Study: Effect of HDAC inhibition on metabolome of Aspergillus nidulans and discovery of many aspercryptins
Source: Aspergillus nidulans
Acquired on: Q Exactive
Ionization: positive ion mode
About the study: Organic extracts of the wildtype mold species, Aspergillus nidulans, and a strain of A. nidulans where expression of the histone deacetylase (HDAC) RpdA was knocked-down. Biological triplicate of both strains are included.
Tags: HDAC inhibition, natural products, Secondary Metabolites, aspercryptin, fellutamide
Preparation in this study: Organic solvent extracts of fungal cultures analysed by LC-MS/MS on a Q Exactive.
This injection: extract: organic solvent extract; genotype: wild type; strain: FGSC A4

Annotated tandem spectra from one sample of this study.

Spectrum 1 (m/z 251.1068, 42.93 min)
strong (>30%): 145.0647 [C10H9O+] 173.0597 [C11H9O2+ (loss of C6H6)] 251.1065 [C17H15O2+ (precursor)]
medium (5-30%): 117.0701 [C9H9+] 120.0572 149.0233 191.0702 205.1012 [C16H13+ (loss of CH2O2)] 212.0053
weak (<5%): 91.0547 129.0700 195.1016 233.0959 [C17H13O+ (loss of H2O)]
Assignment: Ion formula C17H15O2+; adduct and structure open. Confidence 0.93.

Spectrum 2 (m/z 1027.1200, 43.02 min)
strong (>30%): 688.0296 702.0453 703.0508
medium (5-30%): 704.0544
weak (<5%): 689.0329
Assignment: No confident match or formula.

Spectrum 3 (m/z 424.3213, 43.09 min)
strong (>30%): 406.3102 [C28H40NO+ (loss of H2O)] 424.3208 [C28H42NO2+ (precursor)]
medium (5-30%): 69.0706 [C5H9+] 108.0811 [C7H10N+] 380.2949 [C26H38NO+ (loss of C2H4O)] 405.2788 407.3145
weak (<5%): 71.0863 221.0808 281.1772 282.1850 [C19H24NO+] 406.2854
Assignment: Ion formula C28H42NO2+; adduct and structure open. Confidence 1.00.

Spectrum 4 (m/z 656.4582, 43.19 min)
strong (>30%): 89.0603 [C4H9O2+] 269.2109 [C16H29O3+] 313.2370 [C18H33O4+]
medium (5-30%): 133.0860 [C6H13O3+] 177.1122 [C8H17O4+] 357.2633 [C20H37O5+] 401.2897 445.3159
weak (<5%): 270.2144 314.2404 621.4210
Assignment: Ion C32H66NO12+, likely [M+NH4]+ of C32H62O12; structure open. Confidence 0.90.
Chance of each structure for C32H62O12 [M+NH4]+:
0.16 O=C(O)CCCCCCCCCCCCCCC(=O)OCCOCCOCCOCCOCCOCCOCCOCCO (in silico)
0.84 not listed

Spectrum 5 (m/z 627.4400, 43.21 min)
strong (>30%): 283.2265 337.2483 450.3323
medium (5-30%): 72.0815 [C4H10N+] 86.0970 [C5H12N+] 89.0602 133.0860 161.0920 [C6H13N2O3+] 185.1284 [C9H17N2O2+] 213.1596 [C11H21N2O2+] 238.1800 [C14H24NO2+] 256.1901 274.1759 [C12H24N3O4+] 284.1969 [C14H26N3O3+] 284.2299 309.2549 [C18H33N2O2+] 327.2527 355.2587 422.3374 426.2959 468.3430 497.3333 [C25H45N4O6+] 511.3490 [C26H47N4O6+] 521.3695 539.3801 [C28H51N4O6+ (loss of C3H8N2O)] 565.3957 [C30H53N4O6+ (loss of CH6N2O)] 582.4222 [C30H56N5O6+ (loss of CH3NO)] 610.4172 [C31H56N5O7+ (loss of NH3)]
weak (<5%): 185.1648 338.2522 398.2648 398.3013 408.2855 440.3122 [C23H42N3O5+] 466.3278 [C25H44N3O5+] 469.3396 [C24H45N4O5+]
Assignment: Ion C31H59N6O7+, likely [M+NH4]+ of C31H55N5O7; structure open. Confidence 1.00.

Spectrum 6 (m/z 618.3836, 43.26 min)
strong (>30%): 618.3834 [C30H53N5NaO7+ (precursor)]
medium (5-30%): 301.2161
weak (<5%): 72.0814 87.0446 [C4H7O2+] 89.0602 133.0860 177.1119 239.1790 [C18H23+] 257.1896 275.2001 302.2194 319.2268 345.2421 478.2273 [C20H33N5NaO7+] 501.3409 [C26H46N4NaO4+] 547.3466 [C27H48N4NaO6+ (loss of C3H5NO)]
Assignment: Ion C30H53N5NaO7+, likely [M+Na]+ of C30H53N5O7; structure open. Class: Peptidomimetics. This ion alone may not settle the call. Confidence 0.93.

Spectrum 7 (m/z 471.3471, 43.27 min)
strong (>30%): 181.1223 [C11H17O2+] 453.3361 [C30H45O3+ (loss of H2O)] 471.3481 [C30H47O4+ (precursor)]
medium (5-30%): 69.0706 [C5H9+] 71.0863 [C5H11+] 73.0655 [C4H9O+] 81.0705 [C6H9+] 83.0861 [C6H11+] 85.1018 [C6H13+] 89.0602 95.0860 [C7H11+] 99.0809 [C6H11O+] 109.1015 [C8H13+] 121.1014 [C9H13+] 123.1170 [C9H15+] 127.1119 [C8H15O+] 133.0860 133.1012 [C10H13+] 135.1169 [C10H15+] 151.1118 [C10H15O+] 155.1066 [C9H15O2+] 161.1326 [C12H17+] 165.1638 [C12H21+] 177.1122 179.1066 [C11H15O2+] 189.1638 [C14H21+] 205.1586 [C14H21O+] 231.1015 [C14H15O3+] 264.0503 271.1692 [C18H23O2+] 291.2316 [C19H31O2+] 299.2578 [C18H35O3+] 321.2421 [C20H33O3+] 384.1071 435.3256 [C30H43O2+ (loss of 2 H2O)] 454.3397
Assignment: Ion C30H47O4+, likely [M+H]+ of C30H46O4; structure open. Confidence 0.92.

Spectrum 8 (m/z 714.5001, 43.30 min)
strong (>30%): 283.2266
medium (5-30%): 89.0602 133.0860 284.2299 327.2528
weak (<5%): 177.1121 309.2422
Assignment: Not annotated.

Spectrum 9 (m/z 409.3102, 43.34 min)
strong (>30%): 147.1169 [C11H15+] 149.1325 [C11H17+] 163.1481 [C12H19+] 191.1430 [C13H19O+] 217.1587 [C15H21O+] 391.2995 [C28H39O+ (loss of H2O)] 409.3099 [C28H41O2+ (precursor)]
medium (5-30%): 71.0863 [C5H11+] 81.0705 [C6H9+] 93.0704 [C7H9+] 95.0860 [C7H11+] 107.0859 [C8H11+] 109.1015 [C8H13+] 111.0808 [C7H11O+] 119.0858 [C9H11+] 121.1014 [C9H13+] 123.1171 [C9H15+] 131.0856 [C10H11+] 133.1013 [C10H13+] 135.0806 [C9H11O+] 161.1325 [C12H17+] 173.1326 [C13H17+] 175.1482 [C13H19+] 179.1432 [C12H19O+] 203.1431 [C14H19O+] 241.1587 [C17H21O+] 243.1744 [C17H23O+] 255.1744 [C18H23O+] 257.1898 [C18H25O+] 267.1743 [C19H23O+] 269.1899 [C19H25O+] 273.1850 [C18H25O2+] 281.1900 [C20H25O+] 285.1849 [C19H25O2+] 373.2893 [C28H37+ (loss of 2 H2O)] 392.3026
Assignment: Ion formula C28H41O2+; adduct and structure open. Confidence 0.99.

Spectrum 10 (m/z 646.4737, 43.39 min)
strong (>30%): 89.0602 [C4H9O2+] 133.0860 [C6H13O3+]
medium (5-30%): 57.0707 [C4H9+] 71.0862 [C5H11+] 73.0655 [C4H9O+] 85.1018 [C6H13+] 87.0446 [C4H7O2+] 117.0913 [C6H13O2+] 127.1483 [C9H19+] 171.1743 177.1121 [C8H17O4+] 215.2005 [C13H27O2+]
weak (<5%): 131.0704 [C6H11O3+] 221.1383 [C10H21O5+] 259.2269 [C15H31O3+]
Assignment: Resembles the [M+NH4]+ spectrum of Polidocanol (CCCCCCCCCCCCOCCOCCOCCOCCOCCOCCOCCOCCOCCO, m/z 600.4681); the precursor differs by +CH2O2. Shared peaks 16, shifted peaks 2. Ion C31H68NO12+, neutral C31H64O12. The scaffold is a hypothesis.

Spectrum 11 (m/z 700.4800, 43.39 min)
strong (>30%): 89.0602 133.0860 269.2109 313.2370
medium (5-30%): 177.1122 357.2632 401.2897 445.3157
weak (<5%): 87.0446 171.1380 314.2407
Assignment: No confident match or formula.

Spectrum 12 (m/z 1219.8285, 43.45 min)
strong (>30%): 337.2483 450.3324 468.3431 539.3802 610.4172
medium (5-30%): 86.0970 [C5H12N+] 161.0921 [C6H13N2O3+] 185.1284 [C9H17N2O2+] 213.1596 [C11H21N2O2+] 238.1801 [C14H24NO2+] 256.1905 [C14H26NO3+] 274.1760 [C12H24N3O4+] 284.1968 [C14H26N3O3+] 309.2534 355.2589 422.3375 426.2958 469.3407 497.3332 511.3492 521.3699 565.3958 582.4223 592.4069
weak (<5%): 157.1336 256.1659 338.2523 344.2543 373.2447 398.2651 398.3016 408.2857 440.3116 451.3357 466.3274 511.3859
Assignment: Ion C62H111N10O14+, likely [2M+H]+ of C31H55N5O7; structure open. Class: Peptidomimetics. This ion alone may not settle the call. Confidence 0.93.

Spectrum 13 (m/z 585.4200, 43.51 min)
strong (>30%): 89.0603 [C4H9O2+] 133.0860 [C6H13O3+] 297.1233 339.1339
medium (5-30%): 57.0707 [C4H9+] 71.0863 [C5H11+] 73.0655 [C4H9O+] 85.1018 [C6H13+] 87.0447 [C4H7O2+] 117.0913 [C6H13O2+] 177.1122 [C8H17O4+] 199.1693 [C12H23O2+] 267.2318 [C17H31O2+] 475.2229
weak (<5%): 127.1483 184.0733 285.2065 298.1269 329.2111 340.1378
Assignment: Ion C29H61O11+, likely [M+H]+ of C29H60O11; structure open. Class: Organooxygen compounds. Confidence 0.91.
Chance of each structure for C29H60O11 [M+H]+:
0.49 CCCCCCCCCOCCOCCOCCOCCOCCOCCOCCOCCOCCOCCO
0.51 not listed

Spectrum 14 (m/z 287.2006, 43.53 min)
strong (>30%): 287.2003 [C19H27O2+ (precursor)]
medium (5-30%): 213.1273 [C15H17O+ (loss of C4H10O)] 227.1429 [C16H19O+ (loss of C3H8O)] 269.1898 [C19H25O+ (loss of H2O)]
weak (<5%): 69.0706 [C5H9+] 81.0705 85.0653 91.0547 [C7H7+] 111.1171 [C8H15+] 125.0000 131.0856 147.0804 160.9764 171.0804 [C12H11O+] 184.0732 209.0962 214.1307 224.9658 228.1463 240.0995 256.0027 258.0522 259.0561 270.1932
Assignment: Ion C19H27O2+, likely [M+H]+ of C19H26O2; structure open. Confidence 0.89.
Chance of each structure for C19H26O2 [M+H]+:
0.40 19-Nor-4-hydroxyabieta-8,11,13-trien-7-one, CC(C)c1ccc2c(c1)C(=O)CC1C(C)(O)CCCC21C
0.10 1,12-dihydroxy-20-norabieta-5(10),8,11,13-tetraene, CC(C)c1cc2c(cc1O)C1=C(CC2)C(C)(C)CCC1O
0.06 COc1cc2c(cc1C(C)C)C=C1C(C)(O)CCCC12C
0.44 not listed

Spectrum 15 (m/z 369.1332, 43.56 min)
strong (>30%): 351.1225 [C21H19O5+ (loss of H2O)]
medium (5-30%): 163.0753 [C10H11O2+] 203.1066 [C13H15O2+] 283.0600 [C16H11O5+ (loss of C5H10O)] 352.1259 369.1333 [C21H21O6+ (precursor)]
Assignment: Ion C21H21O6+, likely [M+H]+ of C21H20O6; structure open. Confidence 0.93.
Chance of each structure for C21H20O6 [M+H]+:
0.17 Primarolide A, COc1c(C)cc2c(c1O)C(=O)OC2c1c(O)ccc2c1OC(C)(C)C=C2
0.07 1',2'-epoxy-3',4'-didehydro-penicillide, C=C(C)C1OC1c1ccc2c(c1OC)C(=O)OCc1cc(C)cc(O)c1O2
0.76 not listed

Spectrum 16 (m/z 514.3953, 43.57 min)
strong (>30%): 89.0602 [C4H9O2+] 133.0860 [C6H13O3+]
medium (5-30%): 71.0862 [C5H11+] 85.1018 [C6H13+] 117.0913 [C6H13O2+] 127.1483 [C9H19+] 171.1743 [C11H23O+] 177.1122 [C8H17O4+] 215.2005 [C13H27O2+] 259.2267 [C15H31O3+] 371.2274 [C16H35O9+]
weak (<5%): 57.0707 [C4H9+] 73.0655 [C4H9O+] 87.0447 [C4H7O2+] 221.1383 [C10H21O5+] 497.3686 [C25H53O9+ (loss of NH3)]
Assignment: Ion C25H56NO9+, likely [M+NH4]+ of C25H52O9; structure open. Class: Organooxygen compounds. Confidence 0.94.
Chance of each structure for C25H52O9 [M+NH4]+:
0.46 CCCCCCCCCOCCOCCOCCOCCOCCOCCOCCOCCO
0.03 CC(C)CCCCCCOCCOCCOCCOCCOCCOCCOCCOCCO (in silico)
0.51 not listed

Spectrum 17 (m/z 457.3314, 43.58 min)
strong (>30%): 95.0860 [C7H11+] 113.0964 [C7H13O+] 147.1168 [C11H15+] 177.0911 [C11H13O2+] 213.1274 [C15H17O+] 255.1743 [C18H23O+] 269.1899 [C19H25O+] 297.1848 [C20H25O2+]
medium (5-30%): 69.0706 [C5H9+] 111.0807 [C7H11O+] 123.1170 [C9H15+] 131.0857 [C10H11+] 133.1013 [C10H13+] 135.1169 [C10H15+] 145.1012 [C11H13+] 161.1325 [C12H17+] 165.1275 [C11H17O+] 189.1274 [C13H17O+] 223.1481 [C17H19+] 237.1637 [C18H21+] 279.1743 291.1742 309.2213 [C22H29O+] 315.1952 [C20H27O3+] 319.1693 321.1483 327.2318 [C22H31O2+] 337.1796 347.1640 351.1954 365.1748 379.1903 383.1851 397.2009 421.3102 [C29H41O2+ (loss of 2 H2O)] 439.3209 [C29H43O3+ (loss of H2O)]
Assignment: Ion formula C29H45O4+; adduct and structure open. Confidence 0.99.

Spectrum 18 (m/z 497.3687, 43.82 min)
strong (>30%): 89.0602 [C4H9O2+] 133.0860 [C6H13O3+]
medium (5-30%): 57.0707 [C4H9+] 71.0862 [C5H11+] 73.0655 [C4H9O+] 85.1018 [C6H13+] 87.0446 [C4H7O2+] 117.0912 [C6H13O2+] 177.1121 [C8H17O4+] 199.1692 [C12H23O2+]
weak (<5%): 127.1482 215.2004 413.2298
Assignment: Ion C25H53O9+, likely [M+H]+ of C25H52O9; structure open. Confidence 0.97.
Chance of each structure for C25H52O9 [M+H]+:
0.43 CCCCCCCCCOCCOCCOCCOCCOCCOCCOCCOCCO
0.03 CC(C)CCCCCCOCCOCCOCCOCCOCCOCCOCCOCCO (in silico)
0.54 not listed
